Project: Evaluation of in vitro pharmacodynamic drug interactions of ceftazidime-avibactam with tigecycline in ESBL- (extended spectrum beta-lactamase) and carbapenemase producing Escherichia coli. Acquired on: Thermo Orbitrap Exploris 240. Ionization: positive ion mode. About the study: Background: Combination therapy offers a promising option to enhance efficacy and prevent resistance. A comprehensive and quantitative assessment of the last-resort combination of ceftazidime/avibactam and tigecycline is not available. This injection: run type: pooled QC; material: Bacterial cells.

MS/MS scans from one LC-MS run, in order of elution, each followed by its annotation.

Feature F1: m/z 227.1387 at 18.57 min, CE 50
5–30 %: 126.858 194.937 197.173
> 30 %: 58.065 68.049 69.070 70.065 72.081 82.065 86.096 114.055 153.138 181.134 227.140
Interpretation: C11H19N2O3+; most likely C11H18N2O3 as [M+H]+. No structure assigned. Likely class: Carboxylic acids and derivatives. Estimated probability 0.96.
Structure candidates for C11H18N2O3 [M+H]+, most likely first: 0.12 cyclo(L-Leu-L-4-Hyp), CC(C)CC1NC(=O)C2CC(O)CN2C1=O; 0.10 CC(C)CC1NC(=O)C2C(O)CCN2C1=O; 0.07 CCC(C)C1NC(=O)C2C(O)CCN2C1=O; 0.04 CCC(C)C1NC(=O)C2CCC(O)N2C1=O; 0.04 Staphyloamide A, CCC(C)C1NC(=O)C2(O)CCCN2C1=O; 0.63 not listed
Peak formulas, by exact mass: m/z 227.140 C11H19N2O3+ (precursor); m/z 181.134 C10H17N2O+ (loss of CH2O2); m/z 153.138 C9H17N2+ (loss of C2H2O3); m/z 114.055 C5H8NO2+; m/z 86.096 C5H12N+; m/z 82.065 C5H8N+; m/z 72.081 C4H10N+; m/z 70.065 C4H8N+; m/z 69.070 C5H9+; m/z 68.049 C4H6N+; m/z 58.065 C3H8N+

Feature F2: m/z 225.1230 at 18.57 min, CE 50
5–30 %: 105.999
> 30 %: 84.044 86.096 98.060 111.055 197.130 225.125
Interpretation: Ion formula C11H17N2O3+; adduct and structure open. Estimated probability 1.00.
Peak formulas, by exact mass: m/z 225.125 C11H17N2O3+ (precursor); m/z 111.055 C5H7N2O+; m/z 98.060 C5H8NO+; m/z 86.096 C5H12N+; m/z 84.044 C4H6NO+

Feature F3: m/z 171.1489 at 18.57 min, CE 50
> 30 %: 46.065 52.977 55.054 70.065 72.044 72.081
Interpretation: C9H19N2O+; most likely C9H18N2O as [M+H]+. No structure assigned. Estimated probability 0.94.
Structure candidates for C9H18N2O [M+H]+, most likely first: 0.25 3-Cyclohexyl-1,1-dimethylurea, CN(C)C(=O)NC1CCCCC1; 0.75 not listed
Peak formulas, by exact mass: m/z 72.081 C4H10N+ (loss of C5H9NO); m/z 72.044 C3H6NO+ (loss of C6H13N); m/z 70.065 C4H8N+; m/z 55.054 C4H7+; m/z 46.065 C2H8N+

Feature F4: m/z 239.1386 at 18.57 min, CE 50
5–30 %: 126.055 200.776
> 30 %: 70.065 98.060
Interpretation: Ion formula C12H19N2O3+; adduct and structure open. Estimated probability 0.99.
Structure candidates for C12H18N2O3 [M+H]+, most likely first: 0.14 O=C1CCCN1CC(=O)N1CC(O)(C2CC2)C1; 0.86 not listed
Peak formulas, by exact mass: m/z 126.055 C6H8NO2+; m/z 98.060 C5H8NO+; m/z 70.065 C4H8N+

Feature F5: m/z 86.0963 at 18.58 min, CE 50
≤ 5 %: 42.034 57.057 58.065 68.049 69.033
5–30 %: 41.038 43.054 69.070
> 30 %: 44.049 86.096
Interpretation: Ion formula C5H12N+; adduct and structure open. Estimated probability 1.00.
Peak formulas, by exact mass: m/z 86.096 C5H12N+ (precursor); m/z 69.070 C5H9+ (loss of NH3); m/z 44.049 C2H6N+ (loss of C3H6); m/z 43.054 C3H7+ (loss of C2H5N); m/z 42.034 C2H4N+ (loss of C3H8); m/z 41.038 C3H5+ (loss of C2H7N)

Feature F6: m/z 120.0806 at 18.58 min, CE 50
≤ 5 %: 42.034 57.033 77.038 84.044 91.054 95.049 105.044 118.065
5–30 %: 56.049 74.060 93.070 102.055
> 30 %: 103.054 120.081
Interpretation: Ion formula C8H10N+; adduct and structure open. May be an in-source fragment. Estimated probability 1.00.
Peak formulas, by exact mass: m/z 120.081 C8H10N+ (precursor); m/z 103.054 C8H7+ (loss of NH3); m/z 93.070 C7H9+ (loss of HCN); m/z 91.054 C7H7+ (loss of CH3N); m/z 77.038 C6H5+ (loss of C2H5N); m/z 56.049 C3H6N+ (loss of C5H4); m/z 42.034 C2H4N+ (loss of C6H6)

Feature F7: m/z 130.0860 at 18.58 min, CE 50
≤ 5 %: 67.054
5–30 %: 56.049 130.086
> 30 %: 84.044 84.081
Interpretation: Ion formula C6H12NO2+; adduct and structure open. Likely class: Carboxylic acids and derivatives. Estimated probability 1.00.
Peak formulas, by exact mass: m/z 130.086 C6H12NO2+ (precursor); m/z 84.081 C5H10N+ (loss of CH2O2); m/z 84.044 C4H6NO+ (loss of C2H6O); m/z 56.049 C3H6N+ (loss of C3H6O2)

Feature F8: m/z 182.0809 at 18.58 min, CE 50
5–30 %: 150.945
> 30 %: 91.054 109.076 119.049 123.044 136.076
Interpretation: Best structure, with high confidence: Tyrosine, NC(Cc1ccc(O)cc1)C(=O)O (C9H11NO3, [M+H]+). Likely class: Carboxylic acids and derivatives. Estimated probability 0.92.
Structure candidates for C9H11NO3 [M+H]+, most likely first: 0.92 Tyrosine, NC(Cc1ccc(O)cc1)C(=O)O; 0.08 not listed
Peak formulas, by exact mass: m/z 136.076 C8H10NO+ tyrosine immonium; m/z 123.044 C7H7O2+ (loss of C2H5NO); m/z 119.049 C8H7O+ (loss of CH5NO2); m/z 91.054 C7H7+ benzyl/tropylium

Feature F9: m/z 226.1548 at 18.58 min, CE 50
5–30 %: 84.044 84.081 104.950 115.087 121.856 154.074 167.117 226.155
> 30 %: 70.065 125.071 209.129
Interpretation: Ion formula C11H20N3O2+; adduct and structure open. Likely class: Carboxylic acids and derivatives. Estimated probability 0.99.
Peak formulas, by exact mass: m/z 226.155 C11H20N3O2+ (precursor); m/z 209.129 C11H17N2O2+ (loss of NH3); m/z 167.117 C9H15N2O+ (loss of C2H5NO); m/z 154.074 C7H10N2O2+•; m/z 125.071 C6H9N2O+; m/z 115.087 C5H11N2O+; m/z 84.081 C5H10N+; m/z 84.044 C4H6NO+; m/z 70.065 C4H8N+

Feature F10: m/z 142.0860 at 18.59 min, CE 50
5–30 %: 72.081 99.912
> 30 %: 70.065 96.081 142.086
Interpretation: Ion formula C7H12NO2+; adduct and structure open. Estimated probability 1.00.
Peak formulas, by exact mass: m/z 142.086 C7H12NO2+ (precursor); m/z 96.081 C6H10N+ (loss of CH2O2); m/z 72.081 C4H10N+ (loss of C3H2O2); m/z 70.065 C4H8N+ (loss of C3H4O2)

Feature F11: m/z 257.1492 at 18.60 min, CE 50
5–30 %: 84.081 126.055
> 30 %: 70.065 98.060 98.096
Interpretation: C12H21N2O4+; most likely C12H20N2O4 as [M+H]+. No structure assigned. Likely class: Carboxylic acids and derivatives. Estimated probability 0.76.
Structure candidates for C12H20N2O4 [M+H]+, most likely first: 0.10 CCC(C)C(NC(=O)CN1CCCC1=O)C(=O)O; 0.06 CC(C)CC(NC(=O)C1CCCN1C=O)C(=O)O (in silico); 0.05 CCC(C)C(NC(=O)C1CCCN1C=O)C(=O)O (in silico); 0.03 CC(C)CC(NC(=O)CN1CCCC1=O)C(=O)O; 0.76 not listed
Peak formulas, by exact mass: m/z 126.055 C6H8NO2+; m/z 98.096 C6H12N+; m/z 98.060 C5H8NO+; m/z 84.081 C5H10N+; m/z 70.065 C4H8N+

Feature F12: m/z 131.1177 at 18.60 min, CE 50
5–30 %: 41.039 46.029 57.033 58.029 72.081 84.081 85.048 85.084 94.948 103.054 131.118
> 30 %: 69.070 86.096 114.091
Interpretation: C6H15N2O+; most likely C6H14N2O as [M+H]+. No structure assigned. Likely class: Carboxylic acids and derivatives. Estimated probability 0.97.
Structure candidates for C6H14N2O [M+H]+, most likely first: 0.45 N-(5-aminopentyl)formamide, NCCCCCNC=O; 0.55 not listed
Peak formulas, by exact mass: m/z 131.118 C6H15N2O+ (precursor); m/z 114.091 C6H12NO+ (loss of NH3); m/z 86.096 C5H12N+ (loss of CH3NO); m/z 84.081 C5H10N+ (loss of CH5NO); m/z 72.081 C4H10N+ (loss of C2H5NO); m/z 69.070 C5H9+ (loss of CH6N2O); m/z 58.029 C2H4NO+ (loss of C4H11N); m/z 57.033 C3H5O+ (loss of C3H10N2); m/z 46.029 CH4NO+ (loss of C5H11N); m/z 41.039 C3H5+ (loss of C3H10N2O)

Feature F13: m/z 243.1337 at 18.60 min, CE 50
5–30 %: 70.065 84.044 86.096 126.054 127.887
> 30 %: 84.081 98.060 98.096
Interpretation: Ion formula C11H19N2O4+; adduct and structure open. Estimated probability 0.99.
Peak formulas, by exact mass: m/z 126.054 C6H8NO2+; m/z 98.096 C6H12N+; m/z 98.060 C5H8NO+; m/z 86.096 C5H12N+; m/z 84.081 C5H10N+; m/z 84.044 C4H6NO+; m/z 70.065 C4H8N+

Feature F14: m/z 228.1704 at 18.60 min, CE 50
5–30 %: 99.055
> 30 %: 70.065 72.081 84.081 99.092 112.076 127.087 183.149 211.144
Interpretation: Ion formula C11H22N3O2+; adduct and structure open. Estimated probability 0.97.
Peak formulas, by exact mass: m/z 211.144 C11H19N2O2+ (loss of NH3); m/z 183.149 C10H19N2O+ (loss of CH3NO); m/z 127.087 C6H11N2O+; m/z 112.076 C6H10NO+; m/z 99.092 C5H11N2+; m/z 99.055 C4H7N2O+; m/z 84.081 C5H10N+; m/z 72.081 C4H10N+; m/z 70.065 C4H8N+

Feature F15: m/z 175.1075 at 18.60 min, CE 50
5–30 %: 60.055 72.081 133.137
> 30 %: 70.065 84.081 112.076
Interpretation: Ion formula C7H15N2O3+; adduct and structure open. Likely class: Carboxylic acids and derivatives. Estimated probability 0.99.
Structure candidates for C7H14N2O3 [M+H]+, most likely first: 0.20 N-epsilon-Formyl-L-lysine, NC(CCCCNC=O)C(=O)O; 0.80 not listed
Peak formulas, by exact mass: m/z 112.076 C6H10NO+ (loss of CH5NO2); m/z 84.081 C5H10N+ (loss of C2H5NO3); m/z 72.081 C4H10N+; m/z 70.065 C4H8N+

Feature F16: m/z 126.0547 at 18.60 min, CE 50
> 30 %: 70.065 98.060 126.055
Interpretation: Ion formula C6H8NO2+; adduct and structure open. Estimated probability 1.00.
Peak formulas, by exact mass: m/z 126.055 C6H8NO2+ (precursor); m/z 98.060 C5H8NO+ (loss of CO); m/z 70.065 C4H8N+ (loss of C2O2)

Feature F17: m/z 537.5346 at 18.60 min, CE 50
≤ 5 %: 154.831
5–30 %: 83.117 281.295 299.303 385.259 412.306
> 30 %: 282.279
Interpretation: C34H69N2O2+; most likely C34H68N2O2 as [M+H]+. No structure assigned. Estimated probability 0.97.
Structure candidates for C34H68N2O2 [M+H]+, most likely first: 0.55 N-[2-(hexadecanoylamino)ethyl]hexadecanamide, CCCCCCCCCCCCCCCC(=O)NCCNC(=O)CCCCCCCCCCCCCCC; 0.04 2-hexyl-N-[2-(2-hexyldecanoylamino)ethyl]decanamide, CCCCCCCCC(CCCCCC)C(=O)NCCNC(=O)C(CCCCCC)CCCCCCCC; 0.41 not listed
Peak formulas, by exact mass: m/z 282.279 C18H36NO+; m/z 281.295 C18H37N2+

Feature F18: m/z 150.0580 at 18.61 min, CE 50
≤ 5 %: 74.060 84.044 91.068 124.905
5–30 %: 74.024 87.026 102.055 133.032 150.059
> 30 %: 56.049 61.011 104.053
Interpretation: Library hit: Methionine; C5H11NO2S; [M+H]+; CSCCC(N)C(=O)O.
Peak formulas, by exact mass: m/z 150.059 C5H12NO2S+ (precursor); m/z 133.032 C5H9O2S+ (loss of NH3); m/z 104.053 C4H10NS+ (loss of CH2O2); m/z 102.055 C4H8NO2+ (loss of CH4S); m/z 87.026 C4H7S+ (loss of CH5NO2); m/z 84.044 C4H6NO+ (loss of CH6OS); m/z 74.060 C3H8NO+ (loss of C2H4OS); m/z 74.024 C2H4NO2+ (loss of C3H8S); m/z 61.011 C2H5S+ (loss of C3H7NO2); m/z 56.049 C3H6N+ (loss of C2H6O2S)

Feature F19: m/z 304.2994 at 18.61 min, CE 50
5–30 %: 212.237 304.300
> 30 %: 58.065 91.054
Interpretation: [M]+ of C21H38N: Benzododecinium, CCCCCCCCCCCC[N+](C)(C)Cc1ccccc1, or an isomer much like it. Likely class: Benzene and substituted derivatives. Estimated probability 0.97.
Structure candidates for C21H38N [M]+, most likely first: 0.97 Benzododecinium, CCCCCCCCCCCC[N+](C)(C)Cc1ccccc1; 0.03 not listed
Peak formulas, by exact mass: m/z 304.300 C21H38N+ (precursor); m/z 212.237 C14H30N+ (loss of C7H8); m/z 91.054 C7H7+; m/z 58.065 C3H8N+

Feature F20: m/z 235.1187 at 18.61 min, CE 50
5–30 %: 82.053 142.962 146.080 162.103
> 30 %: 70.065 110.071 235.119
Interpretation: Ion formula C11H15N4O2+; adduct and structure open. Estimated probability 1.00.
Peak formulas, by exact mass: m/z 235.119 C11H15N4O2+ (precursor); m/z 162.103 C9H12N3+ (loss of C2H3NO2); m/z 110.071 C5H8N3+; m/z 70.065 C4H8N+

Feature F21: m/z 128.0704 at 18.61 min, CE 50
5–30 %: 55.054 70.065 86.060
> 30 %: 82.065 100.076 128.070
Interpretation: C6H10NO2+; most likely C6H9NO2 as [M+H]+. No structure assigned. Estimated probability 0.79.
Peak formulas, by exact mass: m/z 128.070 C6H10NO2+ (precursor); m/z 100.076 C5H10NO+ (loss of CO); m/z 86.060 C4H8NO+ (loss of C2H2O); m/z 82.065 C5H8N+ (loss of CH2O2); m/z 70.065 C4H8N+ (loss of C2H2O2); m/z 55.054 C4H7+ (loss of C2H3NO2)

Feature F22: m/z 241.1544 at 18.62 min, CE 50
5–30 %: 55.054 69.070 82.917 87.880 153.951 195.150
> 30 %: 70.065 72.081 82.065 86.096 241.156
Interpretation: Ion formula C12H21N2O3+; adduct and structure open. Estimated probability 1.00.
Peak formulas, by exact mass: m/z 241.156 C12H21N2O3+ (precursor); m/z 86.096 C5H12N+; m/z 82.065 C5H8N+; m/z 72.081 C4H10N+; m/z 70.065 C4H8N+; m/z 69.070 C5H9+; m/z 55.054 C4H7+

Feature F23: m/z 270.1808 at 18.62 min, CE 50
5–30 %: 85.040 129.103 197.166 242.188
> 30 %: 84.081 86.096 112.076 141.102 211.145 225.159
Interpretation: Ion formula C13H24N3O3+; adduct and structure open. Likely class: Carboxylic acids and derivatives. Estimated probability 0.94.
Peak formulas, by exact mass: m/z 225.159 C12H21N2O2+ (loss of CH3NO); m/z 211.145 C11H19N2O2+ (loss of C2H5NO); m/z 141.102 C7H13N2O+; m/z 129.103 C6H13N2O+; m/z 112.076 C6H10NO+; m/z 86.096 C5H12N+; m/z 85.040 C3H5N2O+; m/z 84.081 C5H10N+

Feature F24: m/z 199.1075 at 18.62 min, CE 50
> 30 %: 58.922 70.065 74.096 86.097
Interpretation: Ion formula C9H15N2O3+; adduct and structure open. Estimated probability 0.99.
Peak formulas, by exact mass: m/z 86.097 C5H12N+; m/z 74.096 C4H12N+; m/z 70.065 C4H8N+

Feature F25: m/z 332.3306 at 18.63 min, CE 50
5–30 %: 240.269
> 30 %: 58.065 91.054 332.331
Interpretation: [M]+ of C23H42N: Benzyl-dimethyl-tetradecylammonium, CCCCCCCCCCCCCC[N+](C)(C)Cc1ccccc1, or an isomer much like it. Likely class: Benzene and substituted derivatives. Estimated probability 0.97.
Structure candidates for C23H42N [M]+, most likely first: 0.97 Benzyl-dimethyl-tetradecylammonium, CCCCCCCCCCCCCC[N+](C)(C)Cc1ccccc1; 0.03 not listed
Peak formulas, by exact mass: m/z 332.331 C23H42N+ (precursor); m/z 240.269 C16H34N+ (loss of C7H8); m/z 91.054 C7H7+; m/z 58.065 C3H8N+

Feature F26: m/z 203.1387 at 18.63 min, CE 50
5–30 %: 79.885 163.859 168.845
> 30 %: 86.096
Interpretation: Ion formula C9H19N2O3+; adduct and structure open. Likely class: Carboxylic acids and derivatives. Estimated probability 0.93.
Structure candidates for C9H18N2O3 [M+H]+, most likely first: 0.30 Leu-ala, CC(C)CC(N)C(=O)NC(C)C(=O)O; 0.70 not listed
Peak formulas, by exact mass: m/z 86.096 C5H12N+

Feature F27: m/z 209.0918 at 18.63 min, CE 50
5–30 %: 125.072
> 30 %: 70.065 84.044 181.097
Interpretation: Ion formula C10H13N2O3+; adduct and structure open. Likely class: Carboxylic acids and derivatives. Estimated probability 1.00.
Structure candidates, most likely first: 0.21 1,7-diazatricyclo[7.3.0.03,7]dodecane-2,6,8-trione, O=C1C2CCC(=O)N2C(=O)C2CCCN12 as [M+H]+; 0.10 Cyclo(Pro-Glu), O=C(O)CCC1NC(=O)C2CCCN2C1=O as [M+H-H2O]+; 0.06 PyroGlu-Pro, O=C1CCC(C(=O)N2CCCC2C(=O)O)N1 as [M+H-H2O]+; 0.63 not listed
Peak formulas, by exact mass: m/z 181.097 C9H13N2O2+ (loss of CO); m/z 125.072 C6H9N2O+ (loss of C4H4O2); m/z 84.044 C4H6NO+; m/z 70.065 C4H8N+

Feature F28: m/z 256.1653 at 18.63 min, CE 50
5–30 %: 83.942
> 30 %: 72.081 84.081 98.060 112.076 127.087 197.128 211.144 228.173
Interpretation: Ion formula C12H22N3O3+; adduct and structure open. Likely class: Carboxylic acids and derivatives. Estimated probability 0.99.
Peak formulas, by exact mass: m/z 211.144 C11H19N2O2+ (loss of CH3NO); m/z 197.128 C10H17N2O2+ (loss of C2H5NO); m/z 127.087 C6H11N2O+; m/z 112.076 C6H10NO+; m/z 98.060 C5H8NO+; m/z 84.081 C5H10N+; m/z 72.081 C4H10N+

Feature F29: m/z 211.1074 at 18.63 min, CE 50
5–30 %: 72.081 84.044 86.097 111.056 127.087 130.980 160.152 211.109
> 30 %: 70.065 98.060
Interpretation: Ion formula C10H15N2O3+; adduct and structure open. Estimated probability 0.99.
Structure candidates for C10H14N2O3 [M+H]+, most likely first: 0.10 Cyclic-Pro-hyp, O=C1C2CC(O)CN2C(=O)C2CCCN12; 0.90 not listed
Peak formulas, by exact mass: m/z 211.109 C10H15N2O3+ (precursor); m/z 127.087 C6H11N2O+ (loss of C4H4O2); m/z 111.056 C5H7N2O+; m/z 98.060 C5H8NO+; m/z 86.097 C5H12N+; m/z 84.044 C4H6NO+; m/z 72.081 C4H10N+; m/z 70.065 C4H8N+

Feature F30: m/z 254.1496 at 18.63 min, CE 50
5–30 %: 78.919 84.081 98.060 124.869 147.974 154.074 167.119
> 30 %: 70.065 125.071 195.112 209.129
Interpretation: Ion formula C12H20N3O3+; adduct and structure open. Likely class: Carboxylic acids and derivatives. Estimated probability 0.92.
Peak formulas, by exact mass: m/z 209.129 C11H17N2O2+ (loss of CH3NO); m/z 195.112 C10H15N2O2+ (loss of C2H5NO); m/z 167.119 C9H15N2O+ (loss of C3H5NO2); m/z 154.074 C7H10N2O2+•; m/z 125.071 C6H9N2O+; m/z 98.060 C5H8NO+; m/z 84.081 C5H10N+; m/z 70.065 C4H8N+
